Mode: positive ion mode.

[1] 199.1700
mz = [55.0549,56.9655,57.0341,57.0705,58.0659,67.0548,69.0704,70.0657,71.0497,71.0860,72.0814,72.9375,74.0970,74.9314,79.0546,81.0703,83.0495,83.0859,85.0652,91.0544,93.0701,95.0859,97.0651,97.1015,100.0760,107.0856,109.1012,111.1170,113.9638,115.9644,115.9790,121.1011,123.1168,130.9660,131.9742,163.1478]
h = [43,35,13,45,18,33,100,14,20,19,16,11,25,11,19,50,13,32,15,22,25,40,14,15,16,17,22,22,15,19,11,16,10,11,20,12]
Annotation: Level 4: C12H23O2+. RT = 3.1 min.
Peak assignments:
55.0549 C4H7+
57.0341 C3H5O+
57.0705 C4H9+
67.0548 C5H7+
69.0704 C5H9+
71.0497 C4H7O+
71.0860 C5H11+
79.0546 C6H7+
81.0703 C6H9+
83.0495 C5H7O+
83.0859 C6H11+
85.0652 C5H9O+
91.0544 C7H7+
93.0701 C7H9+
95.0859 C7H11+
97.0651 C6H9O+
97.1015 C7H13+
107.0856 C8H11+ loss of C4H12O2
109.1012 C8H13+ loss of C4H10O2
111.1170 C8H15+ loss of C4H8O2
121.1011 C9H13+ loss of C3H10O2
123.1168 C9H15+ loss of C3H8O2
163.1478 C12H19+ loss of 2 H2O

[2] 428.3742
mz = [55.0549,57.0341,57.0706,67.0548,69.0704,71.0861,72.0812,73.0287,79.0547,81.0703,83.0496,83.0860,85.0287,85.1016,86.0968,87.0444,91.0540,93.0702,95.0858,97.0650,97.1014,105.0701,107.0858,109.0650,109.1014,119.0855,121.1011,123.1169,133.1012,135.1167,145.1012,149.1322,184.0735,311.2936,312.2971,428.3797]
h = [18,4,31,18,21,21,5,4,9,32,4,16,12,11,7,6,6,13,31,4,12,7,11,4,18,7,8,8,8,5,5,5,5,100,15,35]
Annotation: Best ion formula, uncertain: C25H50NO4+. Confidence 0.67. RT = 3.3 min.
Peak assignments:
55.0549 C4H7+
57.0341 C3H5O+
57.0706 C4H9+
67.0548 C5H7+
69.0704 C5H9+
71.0861 C5H11+
73.0287 C3H5O2+
79.0547 C6H7+
81.0703 C6H9+
83.0496 C5H7O+
83.0860 C6H11+
85.0287 C4H5O2+
85.1016 C6H13+
87.0444 C4H7O2+
91.0540 C7H7+
93.0702 C7H9+
95.0858 C7H11+
97.1014 C7H13+
105.0701 C8H9+
107.0858 C8H11+
109.1014 C8H13+
119.0855 C9H11+
121.1011 C9H13+
123.1169 C9H15+
133.1012 C10H13+
135.1167 C10H15+
145.1012 C11H13+
149.1322 C11H17+
311.2936 C20H39O2+

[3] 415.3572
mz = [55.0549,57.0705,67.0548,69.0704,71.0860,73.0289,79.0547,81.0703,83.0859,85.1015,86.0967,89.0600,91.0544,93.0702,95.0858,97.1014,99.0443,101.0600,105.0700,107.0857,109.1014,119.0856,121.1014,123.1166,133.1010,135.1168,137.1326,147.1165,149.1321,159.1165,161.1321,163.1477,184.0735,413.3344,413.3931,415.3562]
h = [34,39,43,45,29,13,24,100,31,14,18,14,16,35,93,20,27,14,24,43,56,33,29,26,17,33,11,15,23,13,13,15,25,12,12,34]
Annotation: The ion is best explained as C28H47O2+. RT = 3.6 min.
Peak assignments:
55.0549 C4H7+
57.0705 C4H9+
67.0548 C5H7+
69.0704 C5H9+
71.0860 C5H11+
73.0289 C3H5O2+
79.0547 C6H7+
81.0703 C6H9+
83.0859 C6H11+
85.1015 C6H13+
91.0544 C7H7+
93.0702 C7H9+
95.0858 C7H11+
97.1014 C7H13+
99.0443 C5H7O2+
101.0600 C5H9O2+
105.0700 C8H9+
107.0857 C8H11+
109.1014 C8H13+
119.0856 C9H11+
121.1014 C9H13+
123.1166 C9H15+
133.1010 C10H13+
135.1168 C10H15+
137.1326 C10H17+
147.1165 C11H15+
149.1321 C11H17+
159.1165 C12H15+
161.1321 C12H17+
163.1477 C12H19+
415.3562 C28H47O2+ precursor

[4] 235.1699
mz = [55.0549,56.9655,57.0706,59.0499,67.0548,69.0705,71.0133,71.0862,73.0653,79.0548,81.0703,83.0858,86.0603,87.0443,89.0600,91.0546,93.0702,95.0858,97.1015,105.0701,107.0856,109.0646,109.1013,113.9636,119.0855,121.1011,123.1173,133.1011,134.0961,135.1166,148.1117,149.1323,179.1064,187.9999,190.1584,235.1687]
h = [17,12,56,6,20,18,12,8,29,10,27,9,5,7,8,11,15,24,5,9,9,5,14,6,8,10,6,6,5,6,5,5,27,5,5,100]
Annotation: C15H23O2+; most likely C15H22O2 as [M+H]+. No structure assigned. Confidence 0.91. RT = 3.3 min.
Structure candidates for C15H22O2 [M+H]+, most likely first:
3,5-Ditert-butyl-4-hydroxybenzaldehyde, CC(C)(C)c1cc(C=O)cc(C(C)(C)C)c1O: 25%
3,5-Di-tert-butylsalicylaldehyde, CC(C)(C)c1cc(C=O)c(O)c(C(C)(C)C)c1: 12%
other: 63%
Peak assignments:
55.0549 C4H7+
57.0706 C4H9+
59.0499 C3H7O+
67.0548 C5H7+
69.0705 C5H9+
71.0133 C3H3O2+
71.0862 C5H11+
73.0653 C4H9O+
79.0548 C6H7+
81.0703 C6H9+
83.0858 C6H11+
87.0443 C4H7O2+
91.0546 C7H7+
93.0702 C7H9+
95.0858 C7H11+
97.1015 C7H13+
105.0701 C8H9+
107.0856 C8H11+
109.0646 C7H9O+
109.1013 C8H13+
119.0855 C9H11+
121.1011 C9H13+
123.1173 C9H15+
133.1011 C10H13+
135.1166 C10H15+
149.1323 C11H17+ loss of C4H6O2
179.1064 C11H15O2+ loss of C4H8
235.1687 C15H23O2+ precursor

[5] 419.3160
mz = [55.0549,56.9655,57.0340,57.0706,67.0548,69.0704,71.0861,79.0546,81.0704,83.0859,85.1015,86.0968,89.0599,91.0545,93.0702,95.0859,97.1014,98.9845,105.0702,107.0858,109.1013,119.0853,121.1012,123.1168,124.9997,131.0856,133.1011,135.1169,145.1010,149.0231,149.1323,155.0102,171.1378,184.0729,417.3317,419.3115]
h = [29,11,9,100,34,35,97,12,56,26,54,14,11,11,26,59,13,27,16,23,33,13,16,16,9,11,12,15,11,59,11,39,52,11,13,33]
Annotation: Level 4: C26H43O4+. RT = 3.3 min.
Peak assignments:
55.0549 C4H7+
57.0340 C3H5O+
57.0706 C4H9+
67.0548 C5H7+
69.0704 C5H9+
71.0861 C5H11+
79.0546 C6H7+
81.0704 C6H9+
83.0859 C6H11+
85.1015 C6H13+
91.0545 C7H7+
93.0702 C7H9+
95.0859 C7H11+
97.1014 C7H13+
105.0702 C8H9+
107.0858 C8H11+
109.1013 C8H13+
119.0853 C9H11+
121.1012 C9H13+
123.1168 C9H15+
131.0856 C10H11+
133.1011 C10H13+
135.1169 C10H15+
145.1010 C11H13+
149.0231 C8H5O3+
149.1323 C11H17+
171.1378 C10H19O2+
184.0729 C9H12O4+•
419.3115 C26H43O4+ precursor

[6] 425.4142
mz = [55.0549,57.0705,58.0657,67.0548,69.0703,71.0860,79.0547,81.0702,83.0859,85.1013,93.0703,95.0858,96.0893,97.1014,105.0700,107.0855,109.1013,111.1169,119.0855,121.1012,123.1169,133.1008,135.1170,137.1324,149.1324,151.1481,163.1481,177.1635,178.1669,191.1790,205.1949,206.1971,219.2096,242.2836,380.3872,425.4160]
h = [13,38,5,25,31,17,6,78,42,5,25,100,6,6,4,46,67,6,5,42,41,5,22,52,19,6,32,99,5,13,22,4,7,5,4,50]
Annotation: Ion formula C31H53+; adduct and structure open. Confidence 0.99. RT = 4.5 min.
Peak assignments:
55.0549 C4H7+
57.0705 C4H9+
67.0548 C5H7+
69.0703 C5H9+
71.0860 C5H11+
79.0547 C6H7+
81.0702 C6H9+
83.0859 C6H11+
85.1013 C6H13+
93.0703 C7H9+
95.0858 C7H11+
97.1014 C7H13+
105.0700 C8H9+
107.0855 C8H11+
109.1013 C8H13+
111.1169 C8H15+
119.0855 C9H11+
121.1012 C9H13+
123.1169 C9H15+
133.1008 C10H13+
135.1170 C10H15+
137.1324 C10H17+
149.1324 C11H17+
151.1481 C11H19+
163.1481 C12H19+
177.1635 C13H21+
191.1790 C14H23+
205.1949 C15H25+
425.4160 C31H53+ precursor

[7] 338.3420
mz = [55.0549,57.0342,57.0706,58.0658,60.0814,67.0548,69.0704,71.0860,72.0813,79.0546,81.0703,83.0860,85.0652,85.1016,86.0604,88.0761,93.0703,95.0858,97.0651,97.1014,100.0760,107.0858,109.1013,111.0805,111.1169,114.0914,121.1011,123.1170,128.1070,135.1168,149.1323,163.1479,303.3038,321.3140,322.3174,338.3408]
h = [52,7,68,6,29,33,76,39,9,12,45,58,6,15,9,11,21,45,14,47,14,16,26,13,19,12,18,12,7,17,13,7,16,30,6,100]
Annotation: C22H44NO+; most likely C22H43NO as [M+H]+. No structure assigned. Confidence 0.96. RT = 3.6 min.
Peak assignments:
55.0549 C4H7+
57.0342 C3H5O+
57.0706 C4H9+
58.0658 C3H8N+
60.0814 C3H10N+
67.0548 C5H7+
69.0704 C5H9+
71.0860 C5H11+
72.0813 C4H10N+
79.0546 C6H7+
81.0703 C6H9+
83.0860 C6H11+
85.0652 C5H9O+
85.1016 C6H13+
86.0604 C4H8NO+
88.0761 C4H10NO+
93.0703 C7H9+
95.0858 C7H11+
97.0651 C6H9O+
97.1014 C7H13+
100.0760 C5H10NO+
107.0858 C8H11+
109.1013 C8H13+
111.0805 C7H11O+
111.1169 C8H15+
114.0914 C6H12NO+
121.1011 C9H13+
123.1170 C9H15+
128.1070 C7H14NO+
135.1168 C10H15+
149.1323 C11H17+
163.1479 C12H19+
303.3038 C22H39+ loss of H2O + NH3
338.3408 C22H44NO+ precursor

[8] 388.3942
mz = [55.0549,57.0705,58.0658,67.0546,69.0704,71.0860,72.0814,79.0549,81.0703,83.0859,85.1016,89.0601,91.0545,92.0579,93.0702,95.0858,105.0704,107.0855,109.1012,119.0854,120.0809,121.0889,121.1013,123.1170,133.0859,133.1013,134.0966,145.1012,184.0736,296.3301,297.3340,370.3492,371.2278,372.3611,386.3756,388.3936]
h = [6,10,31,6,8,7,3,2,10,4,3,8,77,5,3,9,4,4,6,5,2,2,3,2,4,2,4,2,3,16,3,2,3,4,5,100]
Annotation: N-Benzyldimethylstearyl ammonium, CCCCCCCCCCCCCCCCCC[N+](C)(C)Cc1ccccc1 or a close isomer (C27H50N, [M]+). Confidence 1.00. RT = 3.6 min.
Structure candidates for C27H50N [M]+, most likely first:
N-Benzyldimethylstearyl ammonium, CCCCCCCCCCCCCCCCCC[N+](C)(C)Cc1ccccc1: 100%
other: 0%
Peak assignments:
55.0549 C4H7+
57.0705 C4H9+
58.0658 C3H8N+
67.0546 C5H7+
69.0704 C5H9+
71.0860 C5H11+
81.0703 C6H9+
83.0859 C6H11+
85.1016 C6H13+
91.0545 C7H7+
93.0702 C7H9+
95.0858 C7H11+
105.0704 C8H9+
107.0855 C8H11+
109.1012 C8H13+
119.0854 C9H11+
134.0966 C9H12N+
388.3936 C27H50N+ precursor

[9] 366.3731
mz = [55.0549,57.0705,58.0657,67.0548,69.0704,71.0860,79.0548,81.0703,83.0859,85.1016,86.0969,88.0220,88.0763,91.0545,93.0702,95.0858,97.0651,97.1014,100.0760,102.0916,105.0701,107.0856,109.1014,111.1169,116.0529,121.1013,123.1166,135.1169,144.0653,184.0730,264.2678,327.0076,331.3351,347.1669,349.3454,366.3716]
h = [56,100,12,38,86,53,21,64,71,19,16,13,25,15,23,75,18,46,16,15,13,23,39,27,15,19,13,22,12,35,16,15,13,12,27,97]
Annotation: Best formula C24H47NO as [M+H]+; not identified further. RT = 3.8 min.
Peak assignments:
55.0549 C4H7+
57.0705 C4H9+
58.0657 C3H8N+
67.0548 C5H7+
69.0704 C5H9+
71.0860 C5H11+
79.0548 C6H7+
81.0703 C6H9+
83.0859 C6H11+
85.1016 C6H13+
86.0969 C5H12N+
88.0763 C4H10NO+
91.0545 C7H7+
93.0702 C7H9+
95.0858 C7H11+
97.0651 C6H9O+
97.1014 C7H13+
100.0760 C5H10NO+
102.0916 C5H12NO+
105.0701 C8H9+
107.0856 C8H11+
109.1014 C8H13+
111.1169 C8H15+
121.1013 C9H13+
123.1166 C9H15+
135.1169 C10H15+
264.2678 C18H34N+
331.3351 C24H43+ loss of H2O + NH3
366.3716 C24H48NO+ precursor

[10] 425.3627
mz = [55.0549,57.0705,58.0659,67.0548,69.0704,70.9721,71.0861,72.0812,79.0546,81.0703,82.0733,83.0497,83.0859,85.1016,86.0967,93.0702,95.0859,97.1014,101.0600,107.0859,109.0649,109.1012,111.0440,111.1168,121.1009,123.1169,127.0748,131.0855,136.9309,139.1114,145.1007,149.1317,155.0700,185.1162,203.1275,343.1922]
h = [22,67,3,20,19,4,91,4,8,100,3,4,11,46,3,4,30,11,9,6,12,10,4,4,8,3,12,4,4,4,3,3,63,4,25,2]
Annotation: C26H49O4+; most likely C26H48O4 as [M+H]+. No structure assigned. Confidence 0.93. RT = 3.9 min.
Structure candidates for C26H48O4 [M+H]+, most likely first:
DINCH, CC(C)CCCCCCOC(=O)C1CCCCC1C(=O)OCCCCCCC(C)C: 40%
CC(C)CCCCCCCCCCCCCCCOC(=O)C1CCCCC1C(=O)O: 10%
other: 50%
Peak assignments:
55.0549 C4H7+
57.0705 C4H9+
67.0548 C5H7+
69.0704 C5H9+
71.0861 C5H11+
79.0546 C6H7+
81.0703 C6H9+
83.0497 C5H7O+
83.0859 C6H11+
85.1016 C6H13+
95.0859 C7H11+
97.1014 C7H13+
101.0600 C5H9O2+
107.0859 C8H11+
109.0649 C7H9O+
109.1012 C8H13+
121.1009 C9H13+
127.0748 C7H11O2+
139.1114 C9H15O+
155.0700 C8H11O3+
203.1275 C10H19O4+

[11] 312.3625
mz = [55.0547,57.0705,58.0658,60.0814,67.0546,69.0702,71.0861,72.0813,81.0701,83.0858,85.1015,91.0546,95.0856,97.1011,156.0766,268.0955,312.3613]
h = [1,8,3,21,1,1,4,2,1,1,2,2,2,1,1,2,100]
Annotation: Ion formula C21H46N+; adduct and structure open. Confidence 0.99. RT = 4.0 min.
Structure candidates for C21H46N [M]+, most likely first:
trimethyl(octadecyl)azanium, CCCCCCCCCCCCCCCCCC[N+](C)(C)C: 33%
other: 67%
Peak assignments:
57.0705 C4H9+
58.0658 C3H8N+
60.0814 C3H10N+
69.0702 C5H9+
71.0861 C5H11+
72.0813 C4H10N+
83.0858 C6H11+
85.1015 C6H13+
312.3613 C21H46N+ precursor

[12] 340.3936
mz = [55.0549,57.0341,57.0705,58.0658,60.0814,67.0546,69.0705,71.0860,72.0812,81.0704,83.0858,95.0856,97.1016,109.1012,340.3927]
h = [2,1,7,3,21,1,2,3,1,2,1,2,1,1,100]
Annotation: Ion formula C23H50N+; adduct and structure open. Confidence 1.00. RT = 4.3 min.
Peak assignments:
55.0549 C4H7+
57.0705 C4H9+
58.0658 C3H8N+
60.0814 C3H10N+
69.0705 C5H9+
71.0860 C5H11+
83.0858 C6H11+
340.3927 C23H50N+ precursor

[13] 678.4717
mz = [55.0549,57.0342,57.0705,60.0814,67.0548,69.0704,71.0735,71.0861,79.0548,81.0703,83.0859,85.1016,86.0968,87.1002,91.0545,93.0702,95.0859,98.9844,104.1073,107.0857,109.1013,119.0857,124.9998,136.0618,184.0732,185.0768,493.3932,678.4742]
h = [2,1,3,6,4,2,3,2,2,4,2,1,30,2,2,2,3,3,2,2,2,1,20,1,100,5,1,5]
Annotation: Ion formula C35H69NO9P+; adduct and structure open. Class: Glycerophospholipids. Confidence 0.98. RT = 3.2 min.
Peak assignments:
60.0814 C3H10N+
67.0548 C5H7+
86.0968 C5H12N+
124.9998 C2H6O4P+
184.0732 C5H15NO4P+
678.4742 C35H69NO9P+ precursor

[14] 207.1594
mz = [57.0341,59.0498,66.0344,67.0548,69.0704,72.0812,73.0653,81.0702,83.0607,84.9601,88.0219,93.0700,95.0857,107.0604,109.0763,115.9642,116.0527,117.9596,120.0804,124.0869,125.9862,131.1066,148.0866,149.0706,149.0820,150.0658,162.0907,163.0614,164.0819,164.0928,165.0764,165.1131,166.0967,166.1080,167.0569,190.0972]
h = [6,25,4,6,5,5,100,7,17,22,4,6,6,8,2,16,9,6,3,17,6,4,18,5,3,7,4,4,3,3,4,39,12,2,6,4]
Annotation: C10H23O4+; most likely C10H22O4 as [M+H]+. No structure assigned. Confidence 0.93. RT = 3.9 min.
Structure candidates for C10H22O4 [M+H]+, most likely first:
COCC(C)OCC(C)OCC(C)O: 22%
2-[2-(2-methoxypropoxy)propoxy]propan-1-ol, COC(C)COC(C)COC(C)CO: 6%
3-[3-(3-methoxypropoxy)propoxy]propan-1-ol, COCCCOCCCOCCCO: 5%
other: 67%
Peak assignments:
57.0341 C3H5O+
59.0498 C3H7O+
67.0548 C5H7+
69.0704 C5H9+
73.0653 C4H9O+
81.0702 C6H9+
93.0700 C7H9+
95.0857 C7H11+
165.1131 C7H17O4+ loss of C3H6

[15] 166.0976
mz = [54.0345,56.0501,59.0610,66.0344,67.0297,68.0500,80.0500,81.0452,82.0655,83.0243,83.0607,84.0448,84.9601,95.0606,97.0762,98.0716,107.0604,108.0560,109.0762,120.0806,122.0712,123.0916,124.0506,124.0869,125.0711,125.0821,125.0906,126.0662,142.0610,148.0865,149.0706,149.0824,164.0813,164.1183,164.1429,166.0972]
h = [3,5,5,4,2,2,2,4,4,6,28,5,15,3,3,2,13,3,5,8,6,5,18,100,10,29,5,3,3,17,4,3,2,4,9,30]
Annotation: C8H12N3O+; most likely C8H11N3O as [M+H]+. No structure assigned. Confidence 0.85. RT = 4.6 min.
Structure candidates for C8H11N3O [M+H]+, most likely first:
N-(2,5-dimethylpyrimidin-4-yl)acetamide, CC(=O)Nc1nc(C)ncc1C (in silico): 9%
CC(=O)Nc1cnc(C)nc1C (in silico): 4%
CC(=O)Nc1nc(C)cnc1C (in silico): 4%
other: 83%
Peak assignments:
56.0501 C3H6N+
59.0610 C2H7N2+
83.0243 C3H3N2O+ loss of C5H9N
83.0607 C4H7N2+ loss of C4H5NO
84.0448 C4H6NO+ loss of C4H6N2
107.0604 C6H7N2+ loss of C2H5NO
109.0762 C6H9N2+ loss of C2H3NO
122.0712 C6H8N3+ loss of C2H4O
123.0916 C7H11N2+ loss of HNCO
124.0506 C5H6N3O+ loss of C3H6
124.0869 C6H10N3+ loss of C2H2O
125.0711 C6H9N2O+ loss of C2H3N
148.0865 C8H10N3+ loss of H2O
149.0706 C8H9N2O+ loss of NH3
166.0972 C8H12N3O+ precursor

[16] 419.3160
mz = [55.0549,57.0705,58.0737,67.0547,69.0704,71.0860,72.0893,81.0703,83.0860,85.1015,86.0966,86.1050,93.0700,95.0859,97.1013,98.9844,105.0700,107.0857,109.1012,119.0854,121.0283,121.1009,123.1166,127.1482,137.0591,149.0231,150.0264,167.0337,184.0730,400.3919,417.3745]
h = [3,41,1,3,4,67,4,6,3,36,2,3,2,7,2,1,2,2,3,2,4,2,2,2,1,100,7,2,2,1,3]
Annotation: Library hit: Diisononyl phthalate; C26H42O4; [M+H]+; CC(C)CCCCCCOC(=O)c1ccccc1C(=O)OCCCCCCC(C)C. Ambiguous: Maxacalcitol (C=C1C(=CC=C2CCCC3(C)C2CCC3C(C)OCCC(C)(C)O)CC(O)CC1O) fits too. RT = 3.7 min.
Peak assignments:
57.0705 C4H9+
71.0860 C5H11+
85.1015 C6H13+
121.0283 C7H5O2+
149.0231 C8H5O3+

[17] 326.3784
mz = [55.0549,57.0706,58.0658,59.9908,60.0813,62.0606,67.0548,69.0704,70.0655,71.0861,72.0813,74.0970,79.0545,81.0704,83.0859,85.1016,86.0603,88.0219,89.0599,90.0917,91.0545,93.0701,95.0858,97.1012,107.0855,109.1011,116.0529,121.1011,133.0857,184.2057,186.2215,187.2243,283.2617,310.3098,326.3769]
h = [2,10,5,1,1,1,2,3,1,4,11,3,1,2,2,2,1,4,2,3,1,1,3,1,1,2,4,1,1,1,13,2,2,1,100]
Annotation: Ion formula C22H48N+; adduct and structure open. Confidence 0.90. RT = 3.6 min.
Peak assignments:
55.0549 C4H7+
57.0706 C4H9+
58.0658 C3H8N+
60.0813 C3H10N+
69.0704 C5H9+
71.0861 C5H11+
72.0813 C4H10N+
74.0970 C4H12N+
83.0859 C6H11+
85.1016 C6H13+
97.1012 C7H13+
184.2057 C12H26N+
186.2215 C12H28N+
326.3769 C22H48N+ precursor

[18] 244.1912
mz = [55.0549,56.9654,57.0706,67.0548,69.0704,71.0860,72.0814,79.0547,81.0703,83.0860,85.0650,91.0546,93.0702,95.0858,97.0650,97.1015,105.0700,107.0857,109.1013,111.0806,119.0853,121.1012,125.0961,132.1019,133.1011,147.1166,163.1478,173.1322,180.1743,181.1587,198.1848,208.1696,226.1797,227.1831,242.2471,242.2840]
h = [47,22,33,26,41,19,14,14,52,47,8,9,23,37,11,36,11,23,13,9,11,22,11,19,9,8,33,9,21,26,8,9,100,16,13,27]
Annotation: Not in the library, but it fragments like Brassylic acid (O=C(O)CCCCCCCCCCCC(=O)O) offset by -0.9840 = +HN -O. Likely C13H25NO3, observed as [M+H]+. Probably O replaced by NH (such as acid to amide); the site is not known. The scaffold is a hypothesis. RT = 3.3 min.
Peak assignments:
55.0549 C4H7+
57.0706 C4H9+
67.0548 C5H7+
69.0704 C5H9+
71.0860 C5H11+
72.0814 C4H10N+
79.0547 C6H7+
81.0703 C6H9+
83.0860 C6H11+
85.0650 C5H9O+
91.0546 C7H7+
93.0702 C7H9+
95.0858 C7H11+
97.0650 C6H9O+
97.1015 C7H13+
105.0700 C8H9+
107.0857 C8H11+
109.1013 C8H13+
111.0806 C7H11O+
121.1012 C9H13+
125.0961 C8H13O+
147.1166 C11H15+ loss of C2H11NO3
163.1478 C12H19+ loss of CH7NO3
173.1322 C13H17+ loss of H9NO3
180.1743 C12H22N+ loss of CH2O2 + H2O
181.1587 C12H21O+ loss of CH5NO2
198.1848 C12H24NO+ loss of CH2O2
208.1696 C13H22NO+ loss of 2 H2O
226.1797 C13H24NO2+ loss of H2O

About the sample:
Instrument: Q Exactive Plus
Study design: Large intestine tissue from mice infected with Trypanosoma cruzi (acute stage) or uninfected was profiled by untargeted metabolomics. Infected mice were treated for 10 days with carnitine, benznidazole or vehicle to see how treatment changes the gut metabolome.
Preparation in this study: Tissue homogenized in water, extracted with 50% methanol then 3:1 dichloromethane-methanol; C8 reverse-phase LC, Q Exactive Plus, positive mode data-dependent MS2.
Run type: standard
Method: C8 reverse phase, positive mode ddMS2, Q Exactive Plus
Title: acute stage Chagas disease carnitine treatment, large intestine (positive mode)
